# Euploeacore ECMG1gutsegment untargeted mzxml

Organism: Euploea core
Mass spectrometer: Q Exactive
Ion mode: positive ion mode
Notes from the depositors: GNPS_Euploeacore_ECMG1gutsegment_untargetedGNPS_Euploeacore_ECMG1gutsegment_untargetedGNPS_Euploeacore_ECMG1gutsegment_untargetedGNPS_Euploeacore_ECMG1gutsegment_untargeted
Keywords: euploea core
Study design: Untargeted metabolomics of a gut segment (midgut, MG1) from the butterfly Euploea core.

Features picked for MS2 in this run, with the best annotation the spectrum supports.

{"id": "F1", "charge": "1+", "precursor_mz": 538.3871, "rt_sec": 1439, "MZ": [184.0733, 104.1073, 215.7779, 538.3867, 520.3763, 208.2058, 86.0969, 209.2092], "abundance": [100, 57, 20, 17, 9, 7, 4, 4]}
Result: Fragments are those of a lysophosphatidylcholine. Mass fits LPC 19:0, C27H56NO7P, as [M+H]+. The spectrum gives chain length, not branching or attachment site.
Annotated peaks: 538.3867 C27H57NO7P+ precursor; 520.3763 C27H55NO6P+ loss of H2O; 208.2058 C14H26N+; 184.0733 C5H15NO4P+; 104.1073 C5H14NO+; 86.0969 C5H12N+

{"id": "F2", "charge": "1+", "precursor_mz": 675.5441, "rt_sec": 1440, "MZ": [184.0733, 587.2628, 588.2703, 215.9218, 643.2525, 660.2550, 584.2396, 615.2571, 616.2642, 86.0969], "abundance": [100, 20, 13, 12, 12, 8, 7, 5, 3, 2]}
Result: Level 3: SM 32:1;O2 | C37H75N2O6P | [M+H]+. Sum composition; the individual chains are not resolved.
Annotated peaks: 184.0733 C5H15NO4P+

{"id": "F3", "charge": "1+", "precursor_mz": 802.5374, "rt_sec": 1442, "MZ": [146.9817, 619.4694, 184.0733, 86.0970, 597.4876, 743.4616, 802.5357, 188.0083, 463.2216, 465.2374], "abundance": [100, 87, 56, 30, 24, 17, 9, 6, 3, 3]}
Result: Likely formula C44H78NO8P ([M+Na]+, ion C44H78NNaO8P+). Class: Glycerophospholipids. Estimated probability 0.94.
Annotated peaks: 802.5357 C44H78NNaO8P+ precursor; 743.4616 C41H69NaO8P+ loss of C3H9N; 188.0083 C4H8NNaO4P+; 146.9817 C2H5NaO4P+; 86.0970 C5H12N+

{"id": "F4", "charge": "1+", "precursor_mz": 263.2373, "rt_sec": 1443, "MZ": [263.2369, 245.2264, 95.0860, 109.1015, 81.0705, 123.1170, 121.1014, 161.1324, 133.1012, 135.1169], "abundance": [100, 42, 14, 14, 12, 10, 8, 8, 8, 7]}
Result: Composition C18H31O+; not identified further. Class: Fatty Acyls. Estimated probability 1.00.
Annotated peaks: 263.2369 C18H31O+ precursor; 245.2264 C18H29+ loss of H2O; 161.1324 C12H17+ loss of C6H14O; 135.1169 C10H15+ loss of C8H16O; 133.1012 C10H13+ loss of C8H18O; 123.1170 C9H15+ loss of C9H16O; 121.1014 C9H13+ loss of C9H18O; 109.1015 C8H13+ loss of C10H18O; 95.0860 C7H11+ loss of C11H20O; 81.0705 C6H9+ loss of C12H22O

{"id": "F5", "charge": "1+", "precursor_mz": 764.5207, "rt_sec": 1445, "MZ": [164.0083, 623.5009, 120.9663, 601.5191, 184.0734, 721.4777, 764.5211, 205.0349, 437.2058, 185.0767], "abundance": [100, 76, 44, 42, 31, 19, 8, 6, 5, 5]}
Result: Composition C41H76NNaO8P+; not identified further. Class: Glycerophospholipids. Estimated probability 0.97.
Annotated peaks: 764.5211 C41H76NNaO8P+ precursor; 721.4777 C39H71NaO8P+ loss of C2H5N; 623.5009 C39H68NaO4+ loss of C2H8NO4P; 437.2058 C21H35NaO6P+; 164.0083 C2H8NNaO4P+

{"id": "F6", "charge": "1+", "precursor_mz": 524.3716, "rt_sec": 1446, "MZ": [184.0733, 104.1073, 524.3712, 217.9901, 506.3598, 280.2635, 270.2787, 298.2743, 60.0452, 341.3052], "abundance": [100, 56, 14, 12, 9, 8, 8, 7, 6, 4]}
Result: lysophosphatidylcholine; LPC 18:0; C26H54NO7P; [M+H]+. Branching and the place of the chain on the backbone are not determined.
Annotated peaks: 524.3712 C26H55NO7P+ precursor; 506.3598 C26H53NO6P+ loss of H2O; 341.3052 C21H41O3+ loss of C5H14NO4P; 298.2743 C18H36NO2+; 280.2635 C18H34NO+; 270.2787 C17H36NO+; 184.0733 C5H15NO4P+; 104.1073 C5H14NO+; 60.0452 C2H6NO+

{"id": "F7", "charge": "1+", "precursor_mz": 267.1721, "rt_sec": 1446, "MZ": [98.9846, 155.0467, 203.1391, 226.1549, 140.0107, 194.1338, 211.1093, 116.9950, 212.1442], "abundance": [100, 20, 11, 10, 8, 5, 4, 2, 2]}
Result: Tributyl phosphate, C12H27O4P, [M+H]+, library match (level 2). SMILES CCCCOP(=O)(OCCCC)OCCCC No standard was run, so an isomer is possible. Class: Organic acids and derivatives > Organic phosphoric acids and derivatives.
Annotated peaks: 211.1093 C8H20O4P+ loss of C4H8; 155.0467 C4H12O4P+ loss of C8H16; 98.9846 H4O4P+ loss of C12H24

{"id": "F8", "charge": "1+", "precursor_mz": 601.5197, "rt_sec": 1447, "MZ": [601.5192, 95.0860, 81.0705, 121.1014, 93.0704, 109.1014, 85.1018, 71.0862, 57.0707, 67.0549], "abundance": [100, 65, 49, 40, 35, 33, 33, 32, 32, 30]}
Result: Composition C39H69O4+; not identified further. Class: Glycerolipids. Estimated probability 1.00. May be an in-source fragment of F5.
Annotated peaks: 601.5192 C39H69O4+ precursor; 121.1014 C9H13+; 109.1014 C8H13+; 95.0860 C7H11+; 93.0704 C7H9+; 85.1018 C6H13+; 81.0705 C6H9+; 71.0862 C5H11+; 67.0549 C5H7+; 57.0707 C4H9+

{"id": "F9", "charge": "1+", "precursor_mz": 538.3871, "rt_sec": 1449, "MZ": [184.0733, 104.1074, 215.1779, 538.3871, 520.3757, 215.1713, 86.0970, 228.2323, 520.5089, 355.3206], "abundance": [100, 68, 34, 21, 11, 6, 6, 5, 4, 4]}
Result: Level 3: LPC 19:0 | C27H56NO7P | [M+H]+. The spectrum gives chain length, not branching or attachment site.
Annotated peaks: 538.3871 C27H57NO7P+ precursor; 520.3757 C27H55NO6P+ loss of H2O; 228.2323 C14H30NO+; 184.0733 C5H15NO4P+; 104.1074 C5H14NO+; 86.0970 C5H12N+

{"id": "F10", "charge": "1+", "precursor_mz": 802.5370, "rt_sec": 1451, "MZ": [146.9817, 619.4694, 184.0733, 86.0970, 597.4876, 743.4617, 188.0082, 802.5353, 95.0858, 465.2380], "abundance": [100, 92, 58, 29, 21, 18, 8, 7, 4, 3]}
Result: Likely formula C44H78NO8P ([M+Na]+, ion C44H78NNaO8P+). Class: Glycerophospholipids. Estimated probability 0.94.
Annotated peaks: 802.5353 C44H78NNaO8P+ precursor; 743.4617 C41H69NaO8P+ loss of C3H9N; 188.0082 C4H8NNaO4P+; 146.9817 C2H5NaO4P+; 86.0970 C5H12N+

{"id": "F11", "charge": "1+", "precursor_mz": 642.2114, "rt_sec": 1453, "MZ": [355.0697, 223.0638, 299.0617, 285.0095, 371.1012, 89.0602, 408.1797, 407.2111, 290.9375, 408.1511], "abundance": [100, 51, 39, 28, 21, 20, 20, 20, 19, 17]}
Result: Unassigned.

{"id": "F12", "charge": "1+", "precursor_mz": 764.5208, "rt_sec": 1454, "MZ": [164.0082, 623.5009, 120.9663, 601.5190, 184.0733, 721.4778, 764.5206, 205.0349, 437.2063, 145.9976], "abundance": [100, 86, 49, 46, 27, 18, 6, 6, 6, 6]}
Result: Composition C41H76NNaO8P+; not identified further. Class: Glycerophospholipids. Estimated probability 0.98.
Annotated peaks: 764.5206 C41H76NNaO8P+ precursor; 721.4778 C39H71NaO8P+ loss of C2H5N; 623.5009 C39H68NaO4+ loss of C2H8NO4P; 437.2063 C21H35NaO6P+; 164.0082 C2H8NNaO4P+; 145.9976 C2H6NNaO3P+

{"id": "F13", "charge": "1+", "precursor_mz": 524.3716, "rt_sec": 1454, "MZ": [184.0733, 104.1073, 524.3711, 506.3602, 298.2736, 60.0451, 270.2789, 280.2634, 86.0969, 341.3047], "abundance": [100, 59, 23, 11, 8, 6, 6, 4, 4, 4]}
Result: LPC 18:0, C26H54NO7P, [M+H]+; lysophosphatidylcholine by its class-specific fragments. The spectrum gives chain length, not branching or attachment site.
Annotated peaks: 524.3711 C26H55NO7P+ precursor; 506.3602 C26H53NO6P+ loss of H2O; 298.2736 C18H36NO2+; 280.2634 C18H34NO+; 270.2789 C17H36NO+; 184.0733 C5H15NO4P+; 104.1073 C5H14NO+; 60.0451 C2H6NO+

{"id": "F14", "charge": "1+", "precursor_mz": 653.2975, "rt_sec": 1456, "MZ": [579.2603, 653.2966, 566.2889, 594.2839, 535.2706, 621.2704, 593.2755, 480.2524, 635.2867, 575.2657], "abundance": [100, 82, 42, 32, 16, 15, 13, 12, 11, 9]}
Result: Likely formula C37H40N4O7 ([M+H]+, ion C37H41N4O7+). Class: Tetrapyrroles and derivatives. Estimated probability 0.91.
Annotated peaks: 653.2966 C37H41N4O7+ precursor; 635.2867 C37H39N4O6+ loss of H2O; 621.2704 C36H37N4O6+ loss of CH4O; 593.2755 C35H37N4O5+ loss of C2H4O2; 579.2603 C34H35N4O5+ loss of C3H6O2; 575.2657 C35H35N4O4+ loss of C2H6O3
Structure candidates for C37H40N4O7 [M+H]+, most likely first: C=Cc1c(C)c2cc3nc(c4c5nc(cc6[nH]c(cc1[nH]2)c(C)c6CC)C(C)=C5C(=O)OC4(OC)C(=O)OC)C(CCC(=O)OC)C3C: 0.29; C=Cc1c2[nH]c(c1C)C=C1N=C(C(=C(O)C(=O)OC)C3=NC(=CC4=NC(=C2)C(C)=C4CC)C(C)=C3C(=O)OC)C(CCC(=O)OC)C1C: 0.24; CCC1=C(C=O)c2cc3[nH]c(cc4nc(c5c6[nH]c(cc1n2)c(C)c6C(=O)C5(OC)C(=O)OC)C(CCC(=O)OC)C4C)c(C)c3CC (in silico): 0.03; none of these: 0.44

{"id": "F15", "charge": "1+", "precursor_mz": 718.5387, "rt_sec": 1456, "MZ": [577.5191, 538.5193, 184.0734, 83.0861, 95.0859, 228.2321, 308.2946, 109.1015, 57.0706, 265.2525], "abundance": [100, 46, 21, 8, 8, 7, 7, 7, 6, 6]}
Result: Composition C39H77NO8P+; not identified further. Class: Glycerophospholipids. Estimated probability 0.99.
Annotated peaks: 577.5191 C37H69O4+ loss of C2H8NO4P; 538.5193 C34H68NO3+ loss of C5H9O5P; 308.2946 C20H38NO+; 265.2525 C18H33O+; 228.2321 C14H30NO+; 184.0734 C5H15NO4P+; 109.1015 C8H13+; 95.0859 C7H11+; 83.0861 C6H11+; 57.0706 C4H9+

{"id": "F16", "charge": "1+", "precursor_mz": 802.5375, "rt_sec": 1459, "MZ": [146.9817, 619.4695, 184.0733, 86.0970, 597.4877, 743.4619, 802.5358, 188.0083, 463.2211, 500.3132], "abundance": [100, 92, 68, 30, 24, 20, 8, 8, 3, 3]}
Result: Likely formula C44H78NO8P ([M+Na]+, ion C44H78NNaO8P+). Class: Glycerophospholipids. Estimated probability 0.94.
Annotated peaks: 802.5358 C44H78NNaO8P+ precursor; 743.4619 C41H69NaO8P+ loss of C3H9N; 188.0083 C4H8NNaO4P+; 146.9817 C2H5NaO4P+; 86.0970 C5H12N+

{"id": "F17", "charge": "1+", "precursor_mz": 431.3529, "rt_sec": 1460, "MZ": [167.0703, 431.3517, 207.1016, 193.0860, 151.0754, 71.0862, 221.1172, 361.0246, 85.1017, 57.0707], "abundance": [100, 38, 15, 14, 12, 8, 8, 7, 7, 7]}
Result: Composition C28H47O3+; not identified further. Class: Prenol lipids. Estimated probability 0.99.
Annotated peaks: 431.3517 C28H47O3+ precursor; 221.1172 C13H17O3+; 207.1016 C12H15O3+; 193.0860 C11H13O3+; 167.0703 C9H11O3+; 151.0754 C9H11O2+; 85.1017 C6H13+; 71.0862 C5H11+; 57.0707 C4H9+

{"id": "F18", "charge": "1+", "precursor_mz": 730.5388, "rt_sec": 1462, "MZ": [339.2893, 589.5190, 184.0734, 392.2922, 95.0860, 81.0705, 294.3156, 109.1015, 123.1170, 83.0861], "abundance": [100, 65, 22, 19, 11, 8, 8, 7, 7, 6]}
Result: Composition C40H77NO8P+; not identified further. Class: Glycerophospholipids. Estimated probability 1.00.
Annotated peaks: 589.5190 C38H69O4+ loss of C2H8NO4P; 392.2922 C20H43NO4P+; 339.2893 C21H39O3+; 294.3156 C20H40N+; 184.0734 C5H15NO4P+; 123.1170 C9H15+; 109.1015 C8H13+; 95.0860 C7H11+; 83.0861 C6H11+; 81.0705 C6H9+

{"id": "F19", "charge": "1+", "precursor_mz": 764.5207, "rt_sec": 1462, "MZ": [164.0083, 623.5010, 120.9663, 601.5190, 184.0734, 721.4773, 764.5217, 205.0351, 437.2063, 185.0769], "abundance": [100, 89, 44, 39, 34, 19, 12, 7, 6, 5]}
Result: Composition C41H76NNaO8P+; not identified further. Class: Glycerophospholipids. Estimated probability 0.98.
Annotated peaks: 764.5217 C41H76NNaO8P+ precursor; 721.4773 C39H71NaO8P+ loss of C2H5N; 623.5010 C39H68NaO4+ loss of C2H8NO4P; 437.2063 C21H35NaO6P+; 164.0083 C2H8NNaO4P+

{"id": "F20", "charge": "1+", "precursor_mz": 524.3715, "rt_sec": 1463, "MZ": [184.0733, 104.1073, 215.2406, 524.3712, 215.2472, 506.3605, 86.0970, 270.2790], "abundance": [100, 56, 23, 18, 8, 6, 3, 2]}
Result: LPC 18:0, C26H54NO7P, [M+H]+; lysophosphatidylcholine by its class-specific fragments.
Annotated peaks: 524.3712 C26H55NO7P+ precursor; 506.3605 C26H53NO6P+ loss of H2O; 184.0733 C5H15NO4P+; 104.1073 C5H14NO+
